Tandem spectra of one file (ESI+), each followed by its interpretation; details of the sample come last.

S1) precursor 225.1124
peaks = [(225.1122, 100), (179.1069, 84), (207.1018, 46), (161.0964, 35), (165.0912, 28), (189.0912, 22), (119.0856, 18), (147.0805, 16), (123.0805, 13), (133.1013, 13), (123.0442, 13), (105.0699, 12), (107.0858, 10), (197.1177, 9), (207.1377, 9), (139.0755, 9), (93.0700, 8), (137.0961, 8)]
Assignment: Fragment formulas: 207.1018 C12H15O3+, 179.1069 C11H15O2+, 165.0912 C10H13O2+, 161.0964 C11H13O+. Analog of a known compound (CC(C(=O)O)=C1CCC2(C)CCC(O)C(C)C2C1=O); mass difference -42.0470, -C3H6. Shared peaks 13, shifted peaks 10. Likely C12H16O4, observed as [M+H]+. The formula is firmer than the structure. Elutes at 336 s.

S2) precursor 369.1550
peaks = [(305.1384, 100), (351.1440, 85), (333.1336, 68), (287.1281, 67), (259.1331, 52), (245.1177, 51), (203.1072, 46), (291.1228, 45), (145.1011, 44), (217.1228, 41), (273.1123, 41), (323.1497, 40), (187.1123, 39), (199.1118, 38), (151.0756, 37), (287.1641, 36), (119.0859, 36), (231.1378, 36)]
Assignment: Not annotated. Elutes at 338 s.

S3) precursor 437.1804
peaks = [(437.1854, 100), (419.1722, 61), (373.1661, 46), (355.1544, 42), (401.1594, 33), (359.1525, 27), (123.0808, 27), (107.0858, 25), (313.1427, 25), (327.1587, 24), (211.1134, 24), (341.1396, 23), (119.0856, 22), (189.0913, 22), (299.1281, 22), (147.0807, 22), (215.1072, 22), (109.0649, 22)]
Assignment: No confident match or formula. Elutes at 339 s.

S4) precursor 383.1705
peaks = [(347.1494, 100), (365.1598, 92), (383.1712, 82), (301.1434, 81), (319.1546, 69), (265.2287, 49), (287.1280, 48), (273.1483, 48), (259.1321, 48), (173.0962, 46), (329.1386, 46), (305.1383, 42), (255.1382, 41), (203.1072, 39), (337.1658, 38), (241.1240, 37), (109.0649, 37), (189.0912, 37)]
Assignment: Main product ions: 365.1598 C19H25O7+, 347.1494 C19H23O6+, 319.1546 C18H23O5+, 301.1434 C18H21O4+. Likely formula C19H26O8 ([M+H]+, ion C19H27O8+). (p = 0.96). Elutes at 340 s.

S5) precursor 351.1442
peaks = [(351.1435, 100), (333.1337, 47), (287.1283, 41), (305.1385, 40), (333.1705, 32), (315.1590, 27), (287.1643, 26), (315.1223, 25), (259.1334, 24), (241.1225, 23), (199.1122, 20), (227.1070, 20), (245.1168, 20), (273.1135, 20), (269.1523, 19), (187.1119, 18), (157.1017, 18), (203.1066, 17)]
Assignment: Peaks explained: 333.1337 C18H21O6+, 287.1283 C17H19O4+. Ion formula C18H23O7+; adduct and structure open. (p = 1.00). Elutes at 343 s.

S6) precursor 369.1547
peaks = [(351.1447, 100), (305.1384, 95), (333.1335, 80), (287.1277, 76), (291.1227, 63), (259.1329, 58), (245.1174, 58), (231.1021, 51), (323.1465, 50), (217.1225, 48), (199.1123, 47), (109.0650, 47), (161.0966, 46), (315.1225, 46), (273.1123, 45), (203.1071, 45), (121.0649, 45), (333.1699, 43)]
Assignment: Unassigned. Elutes at 344 s.

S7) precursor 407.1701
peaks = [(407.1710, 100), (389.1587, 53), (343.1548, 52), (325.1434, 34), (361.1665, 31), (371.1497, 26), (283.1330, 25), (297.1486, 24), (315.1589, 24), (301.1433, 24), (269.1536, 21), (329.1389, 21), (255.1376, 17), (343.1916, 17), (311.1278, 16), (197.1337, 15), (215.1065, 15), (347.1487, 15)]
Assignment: Peaks explained: 389.1587 C21H25O7+, 343.1548 C20H23O5+. Likely formula C21H26O8 ([M+H]+, ion C21H27O8+). (p = 0.75). Elutes at 345 s.

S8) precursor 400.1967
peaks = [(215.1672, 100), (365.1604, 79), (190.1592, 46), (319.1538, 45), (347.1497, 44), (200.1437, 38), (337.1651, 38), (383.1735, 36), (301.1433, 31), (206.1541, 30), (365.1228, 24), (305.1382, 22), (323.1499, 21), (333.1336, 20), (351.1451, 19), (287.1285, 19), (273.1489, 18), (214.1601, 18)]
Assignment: Peaks explained: 365.1604 C19H25O7+, 347.1497 C19H23O6+, 337.1651 C18H25O6+, 319.1538 C18H23O5+, 200.1437 C14H18N+, 190.1592 C13H20N+. Ion formula C19H30NO8+; adduct and structure open. (p = 1.00). Elutes at 346 s.

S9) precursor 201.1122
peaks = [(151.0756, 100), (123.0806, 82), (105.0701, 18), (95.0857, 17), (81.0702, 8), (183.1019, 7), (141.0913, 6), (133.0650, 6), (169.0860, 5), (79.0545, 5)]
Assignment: Peaks explained: 151.0756 C9H11O2+, 123.0806 C8H11O+, 105.0701 C8H9+. Ion formula C10H17O4+; adduct and structure open. (p = 1.00). Elutes at 350 s.

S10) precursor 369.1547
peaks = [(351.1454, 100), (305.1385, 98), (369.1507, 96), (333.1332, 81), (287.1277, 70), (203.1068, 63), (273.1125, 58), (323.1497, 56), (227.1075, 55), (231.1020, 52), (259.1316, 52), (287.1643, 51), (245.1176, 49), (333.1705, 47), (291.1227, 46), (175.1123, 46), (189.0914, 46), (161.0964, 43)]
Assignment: Unknown. Elutes at 350 s.

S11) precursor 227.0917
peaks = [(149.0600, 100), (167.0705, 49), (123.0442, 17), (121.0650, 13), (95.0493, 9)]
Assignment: Peaks explained: 167.0705 C9H11O3+, 149.0600 C9H9O2+, 123.0442 C7H7O2+, 121.0650 C8H9O+, 95.0493 C6H7O+. Likely formula C11H14O5 ([M+H]+, ion C11H15O5+). (p = 1.00). Elutes at 352 s.

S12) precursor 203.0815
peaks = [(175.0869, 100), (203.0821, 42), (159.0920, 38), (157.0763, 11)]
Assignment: Likely formula C11H10N2O2 ([M+H]+, ion C11H11N2O2+). (p = 0.97). Elutes at 352 s.
Candidates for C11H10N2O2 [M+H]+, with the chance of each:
  6,7-dimethylquinoxaline-2-carboxylic acid, Cc1cc2ncc(C(=O)O)nc2cc1C 0.29
  not listed 0.71

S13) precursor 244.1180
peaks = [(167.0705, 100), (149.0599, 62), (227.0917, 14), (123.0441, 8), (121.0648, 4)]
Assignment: Main product ions: 227.0917 C11H15O5+, 167.0705 C9H11O3+, 149.0599 C9H9O2+, 123.0441 C7H7O2+. Ion formula C11H18NO5+; adduct and structure open. (p = 1.00). Elutes at 354 s.

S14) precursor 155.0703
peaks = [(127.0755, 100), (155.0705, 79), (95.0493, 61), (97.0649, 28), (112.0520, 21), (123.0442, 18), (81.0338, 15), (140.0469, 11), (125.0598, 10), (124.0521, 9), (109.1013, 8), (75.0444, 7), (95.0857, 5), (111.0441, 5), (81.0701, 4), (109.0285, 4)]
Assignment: Peaks explained: 127.0755 C7H11O2+, 125.0598 C7H9O2+, 123.0442 C7H7O2+, 97.0649 C6H9O+, 95.0493 C6H7O+, 81.0338 C5H5O+. Ion formula C8H11O3+; adduct and structure open. (p = 1.00). Elutes at 355 s.

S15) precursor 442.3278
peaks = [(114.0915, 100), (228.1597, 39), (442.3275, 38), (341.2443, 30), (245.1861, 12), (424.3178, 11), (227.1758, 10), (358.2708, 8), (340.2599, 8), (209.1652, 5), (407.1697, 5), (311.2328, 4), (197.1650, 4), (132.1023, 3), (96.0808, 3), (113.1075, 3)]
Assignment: Assigned ions: 424.3178 C23H42N3O4+, 341.2443 C18H33N2O4+, 245.1861 C12H25N2O3+, 228.1597 C12H22NO3+, 227.1758 C12H23N2O2+, 114.0915 C6H12NO+. Likely formula C23H43N3O5 ([M+H]+, ion C23H44N3O5+). Likely class: Fatty Acyls. (p = 0.97). Elutes at 357 s.

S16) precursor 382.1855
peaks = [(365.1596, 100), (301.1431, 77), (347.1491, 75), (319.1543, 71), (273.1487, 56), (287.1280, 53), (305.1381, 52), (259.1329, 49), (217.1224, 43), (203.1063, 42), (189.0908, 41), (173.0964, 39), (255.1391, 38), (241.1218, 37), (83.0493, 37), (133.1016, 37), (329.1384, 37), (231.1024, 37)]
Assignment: Assigned ions: 365.1596 C19H25O7+, 301.1431 C18H21O4+. Likely formula C19H24O7 ([M+NH4]+, ion C19H28NO7+). (p = 0.99). Elutes at 360 s.
Candidates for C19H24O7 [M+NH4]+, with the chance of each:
  Neoabyssomicin A2, CC1CCC(=O)C2C(=O)OC34CC(C)C(C)(OC3=O)C(O)C4C2CC1=O 0.08
  Nagilactone B, CC(C)c1oc(=O)cc2c1C(O)C1OC(=O)C3(C)CC(O)C(O)C2(C)C13 0.05
  abyssomicin 4, CC1CCC(=O)C2=C3OC4(C)C(C)CC3(OC2=O)C(C(O)CC1=O)C4O 0.05
  not listed 0.82

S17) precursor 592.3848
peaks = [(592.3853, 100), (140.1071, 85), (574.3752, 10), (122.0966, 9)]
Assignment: Assigned ions: 574.3752 C33H52NO7+, 140.1071 C8H14NO+. Ion formula C33H54NO8+; adduct and structure open. (p = 0.91). Elutes at 362 s.

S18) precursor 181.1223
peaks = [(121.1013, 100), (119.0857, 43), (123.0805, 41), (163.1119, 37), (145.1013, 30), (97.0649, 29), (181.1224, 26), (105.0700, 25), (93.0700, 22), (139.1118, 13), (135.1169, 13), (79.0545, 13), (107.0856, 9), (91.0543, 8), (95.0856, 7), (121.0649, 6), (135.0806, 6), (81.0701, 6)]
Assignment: Main product ions: 163.1119 C11H15O+, 145.1013 C11H13+, 123.0805 C8H11O+, 121.1013 C9H13+, 119.0857 C9H11+, 97.0649 C6H9O+. Ion formula C11H17O2+; adduct and structure open. May be an in-source fragment. (p = 1.00). Elutes at 365 s.

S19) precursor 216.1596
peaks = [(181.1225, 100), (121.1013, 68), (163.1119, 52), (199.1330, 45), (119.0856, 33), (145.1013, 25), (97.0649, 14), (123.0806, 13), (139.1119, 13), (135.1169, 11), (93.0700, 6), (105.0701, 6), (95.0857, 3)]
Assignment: Fragments: 181.1225 C11H17O2+, 163.1119 C11H15O+, 121.1013 C9H13+. Likely formula C11H18O3 ([M+NH4]+, ion C11H22NO3+). (p = 0.99). Elutes at 366 s.
Candidates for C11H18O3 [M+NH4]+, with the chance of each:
  5-(6-oxoheptyl)oxolan-2-one, CC(=O)CCCCCC1CCC(=O)O1 0.30
  undecane-2,5,10-trione, CC(=O)CCCCC(=O)CCC(C)=O 0.12
  CC(=O)CCCCC1OC(=O)CC1C (in silico) 0.04
  not listed 0.54

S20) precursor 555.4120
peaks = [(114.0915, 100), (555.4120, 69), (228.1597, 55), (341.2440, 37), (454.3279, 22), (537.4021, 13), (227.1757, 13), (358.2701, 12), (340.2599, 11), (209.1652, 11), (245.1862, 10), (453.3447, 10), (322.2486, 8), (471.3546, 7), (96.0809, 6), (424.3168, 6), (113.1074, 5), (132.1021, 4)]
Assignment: Main product ions: 537.4021 C29H53N4O5+, 454.3279 C24H44N3O5+, 341.2440 C18H33N2O4+, 228.1597 C12H22NO3+, 227.1757 C12H23N2O2+, 114.0915 C6H12NO+. Likely formula C29H54N4O6 ([M+H]+, ion C29H55N4O6+). (p = 0.92). Elutes at 369 s.
Candidates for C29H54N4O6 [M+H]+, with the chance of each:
  CCCCC(=O)NCCCCCC(=O)NCCCCCC(=O)NCCCCCC(=O)NCCCCCC(=O)O (in silico) 0.16
  not listed 0.84

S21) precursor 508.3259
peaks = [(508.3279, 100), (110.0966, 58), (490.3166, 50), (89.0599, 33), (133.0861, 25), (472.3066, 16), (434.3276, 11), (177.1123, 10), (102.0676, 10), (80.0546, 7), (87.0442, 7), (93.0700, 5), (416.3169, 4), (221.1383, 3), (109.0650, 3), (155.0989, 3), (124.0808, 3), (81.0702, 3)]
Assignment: Peaks explained: 490.3166 C28H44NO6+, 472.3066 C28H42NO5+, 434.3276 C26H44NO4+, 110.0966 C7H12N+, 93.0700 C7H9+, 87.0442 C4H7O2+. Ion formula C28H46NO7+; adduct and structure open. (p = 0.99). Elutes at 374 s.

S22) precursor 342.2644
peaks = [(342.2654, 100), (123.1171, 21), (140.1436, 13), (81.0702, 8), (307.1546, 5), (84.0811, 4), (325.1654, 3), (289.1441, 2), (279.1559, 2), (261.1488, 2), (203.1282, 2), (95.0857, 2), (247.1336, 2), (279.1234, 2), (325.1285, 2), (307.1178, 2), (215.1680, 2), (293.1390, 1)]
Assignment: Assigned ions: 140.1436 C9H18N+, 123.1171 C9H15+. Ion formula C19H36NO4+; adduct and structure open. (p = 1.00). Elutes at 380 s.

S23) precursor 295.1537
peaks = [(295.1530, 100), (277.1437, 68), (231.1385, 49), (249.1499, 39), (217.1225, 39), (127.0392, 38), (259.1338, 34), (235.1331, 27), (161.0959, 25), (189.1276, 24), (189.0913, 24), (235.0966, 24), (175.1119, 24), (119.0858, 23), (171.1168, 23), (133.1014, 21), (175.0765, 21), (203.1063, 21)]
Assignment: Fragment formulas: 277.1437 C16H21O4+, 249.1499 C15H21O3+, 231.1385 C15H19O2+, 217.1225 C14H17O2+. Likely formula C16H22O5 ([M+H]+, ion C16H23O5+). (p = 0.92). Elutes at 382 s.

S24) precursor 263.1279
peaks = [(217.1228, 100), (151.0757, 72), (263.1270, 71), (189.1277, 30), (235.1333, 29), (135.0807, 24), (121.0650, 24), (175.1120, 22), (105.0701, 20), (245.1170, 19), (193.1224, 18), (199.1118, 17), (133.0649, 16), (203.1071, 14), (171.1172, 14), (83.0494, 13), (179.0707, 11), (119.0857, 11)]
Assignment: Fragments: 235.1333 C14H19O3+, 217.1228 C14H17O2+, 189.1277 C13H17O+, 151.0757 C9H11O2+. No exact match. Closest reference: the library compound, CC(C(=O)O)=C1CCC2(C)CCC(=O)C(C)C2C1=O ([M+H]+ 265.1434), shifted by -2.0157 (-H2). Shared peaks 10, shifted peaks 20. Likely C15H18O4, observed as [M+H]+. The formula is firmer than the structure. Elutes at 382 s.

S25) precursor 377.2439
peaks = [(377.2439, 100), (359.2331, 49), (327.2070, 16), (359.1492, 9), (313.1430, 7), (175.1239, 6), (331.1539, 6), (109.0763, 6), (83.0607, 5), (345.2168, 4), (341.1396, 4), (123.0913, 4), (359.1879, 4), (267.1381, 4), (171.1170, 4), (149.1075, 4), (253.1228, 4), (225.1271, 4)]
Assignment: Fragments: 359.2331 C21H31N2O3+, 327.2070 C20H27N2O2+. Likely formula C21H32N2O4 ([M+H]+, ion C21H33N2O4+). (p = 0.87). Elutes at 383 s.

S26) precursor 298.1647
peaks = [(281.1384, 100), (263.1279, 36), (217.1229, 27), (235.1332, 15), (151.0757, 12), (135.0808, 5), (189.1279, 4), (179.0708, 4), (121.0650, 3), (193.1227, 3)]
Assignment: Fragments: 281.1384 C15H21O5+, 263.1279 C15H19O4+. Likely formula C15H20O5 ([M+NH4]+, ion C15H24NO5+). (p = 1.00). Elutes at 384 s.

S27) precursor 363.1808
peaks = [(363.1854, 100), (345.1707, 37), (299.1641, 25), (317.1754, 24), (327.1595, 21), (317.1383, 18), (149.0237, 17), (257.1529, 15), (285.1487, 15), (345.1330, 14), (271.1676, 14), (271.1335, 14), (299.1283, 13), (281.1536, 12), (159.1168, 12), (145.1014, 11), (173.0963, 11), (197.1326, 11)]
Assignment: Not annotated. Elutes at 386 s.

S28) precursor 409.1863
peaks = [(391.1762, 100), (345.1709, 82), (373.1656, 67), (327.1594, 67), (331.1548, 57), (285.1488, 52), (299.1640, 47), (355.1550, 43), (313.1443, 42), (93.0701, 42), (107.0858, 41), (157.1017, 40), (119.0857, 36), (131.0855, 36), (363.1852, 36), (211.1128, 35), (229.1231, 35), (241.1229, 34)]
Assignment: No confident match or formula. Elutes at 389 s.

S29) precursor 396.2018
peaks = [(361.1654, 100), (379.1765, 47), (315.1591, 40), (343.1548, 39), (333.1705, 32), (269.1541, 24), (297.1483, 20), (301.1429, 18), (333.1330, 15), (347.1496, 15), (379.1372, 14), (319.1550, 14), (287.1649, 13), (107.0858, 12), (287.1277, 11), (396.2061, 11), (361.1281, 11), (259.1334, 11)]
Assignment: Assigned ions: 379.1765 C20H27O7+, 361.1654 C20H25O6+, 343.1548 C20H23O5+, 333.1705 C19H25O5+, 315.1591 C19H23O4+, 269.1541 C18H21O2+. Likely formula C20H26O7 ([M+NH4]+, ion C20H30NO7+). (p = 0.95). Elutes at 390 s.

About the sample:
Source given for the study: environmental samples
Instrument: Q-Exactive
Preparation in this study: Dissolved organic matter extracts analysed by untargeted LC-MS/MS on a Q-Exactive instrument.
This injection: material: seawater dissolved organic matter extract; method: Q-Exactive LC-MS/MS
Study: DOM Scripps Pier - 02162016
